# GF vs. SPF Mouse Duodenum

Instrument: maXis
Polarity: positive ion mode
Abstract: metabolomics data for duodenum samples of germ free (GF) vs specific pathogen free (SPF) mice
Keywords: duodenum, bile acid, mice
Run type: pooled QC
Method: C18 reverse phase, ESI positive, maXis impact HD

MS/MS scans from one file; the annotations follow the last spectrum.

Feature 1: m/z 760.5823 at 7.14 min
105.0781[12.3] / 120.9622[8.9] / 121.0978[12.1] / 124.9984[10.5] / 184.0744[100.0] / 189.9666[12.6] <C5H3O6P+•> / 200.0113[10.7] <C7H7NO4P+> / 204.0800[12.1] <C15H10N+> / 253.9071[9.9] / 291.0359[9.5] / 365.2765[8.9] / 403.6968[11.1] / 419.3544[8.7] / 427.1819[8.7] / 478.3153[11.3] / 505.2024[9.5] / 591.3620[10.9] / 600.1196[12.5] / 717.0142[11.1] / 718.0291[12.3] / 718.3860[14.8] / 760.5820[9.7] <C42H83NO8P+ (precursor)>
Feature 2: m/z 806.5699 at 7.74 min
86.1011[10.7] / 104.0802[6.5] / 126.8860[5.9] / 169.1252[6.6] / 180.7846[7.2] / 183.9118[6.5] / 184.0739[100.0] <C5H15NO4P+> / 184.1168[5.4] / 185.0762[15.1] / 216.0239[5.7] / 264.2679[5.9] <C18H34N+> / 319.2173[5.9] / 341.1982[6.0] / 361.2802[6.8] / 369.0711[8.2] / 519.3577[5.6] <C31H52O4P+> / 581.9555[7.0] / 623.5024[5.6] / 660.8327[7.9] / 666.4657[6.9] / 804.5053[6.9] / 806.5671[20.6] <C46H81NO8P+ (precursor)>
Feature 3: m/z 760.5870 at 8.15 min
138.0578[10.0] / 164.0098[6.9] <C4H7NO4P+> / 172.9389[5.4] / 183.8013[5.4] / 184.0732[100.0] <C5H15NO4P+> / 184.1049[5.2] / 185.0757[5.6] / 240.2329[6.4] <C15H30NO+> / 334.8502[6.9] / 335.1994[5.4] / 338.3513[5.2] / 339.2880[5.6] <C21H39O3+> / 343.9983[5.1] / 385.2707[7.2] <C18H42O6P+> / 428.3054[5.6] / 497.3462[9.7] / 573.4826[5.2] / 607.6194[5.1] / 616.9453[5.5] / 756.5535[7.8] / 758.5536[5.7] / 760.5957[8.5]
Feature 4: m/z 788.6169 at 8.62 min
127.0382[6.8] <C6H7O3+> / 128.9678[7.5] / 133.1034[8.6] / 184.0721[100.0] <C9H12O4+•> / 185.0794[6.3] / 261.1807[6.3] / 267.2682[6.8] <C18H35O+> / 299.1942[7.0] / 305.2798[7.2] / 341.3102[7.7] / 385.2667[13.2] / 473.9048[6.6] / 483.3461[6.5] <C24H52O7P+> / 599.5313[9.5] / 600.5587[7.3] <C36H74NO5+ loss of C8H13O3P> / 602.5253[6.8] <C35H73NO4P+ loss of C9H14O4> / 603.5291[8.0] / 617.3643[7.3] / 647.0310[6.7] / 651.5321[42.6] / 651.5922[8.7] <C41H79O5+ loss of C3H8NO3P> / 752.5141[6.7]
Feature 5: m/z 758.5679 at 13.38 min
75.8779[17.5] / 184.0732[100.0] <C5H15NO4P+> / 185.0752[26.9] / 186.0727[9.4] / 235.9353[13.8] / 244.8887[9.8] / 269.1628[9.9] / 300.2851[10.7] / 381.3106[10.7] / 382.2739[9.0] <C25H36NO2+> / 398.2836[8.8] / 399.0417[11.2] / 483.7524[9.6] / 489.1231[10.7] / 506.7903[15.3] / 513.1557[9.4] / 520.7305[13.4] / 576.5247[9.8] / 609.6584[9.4] / 620.6066[9.9] / 706.1372[9.6] / 753.0374[9.0]

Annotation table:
1 (760.5823): Fragments are those of a phosphatidylcholine. Mass fits PC 34:1, C42H82NO8P, as [M+H]+. Only the total of carbons and double bonds is known.
2 (806.5699): phosphatidylcholine; PC 38:6; C46H80NO8P; [M+H]+.
3 (760.5870): PC 34:1, C42H82NO8P, [M+H]+; phosphatidylcholine by its class-specific fragments. Only the total of carbons and double bonds is known.
4 (788.6169): phosphatidylcholine; PC 36:1; C44H86NO8P; [M+H]+. Sum composition; the individual chains are not resolved.
5 (758.5679): Fragments are those of a phosphatidylcholine. Mass fits PC 34:2, C42H80NO8P, as [M+H]+.
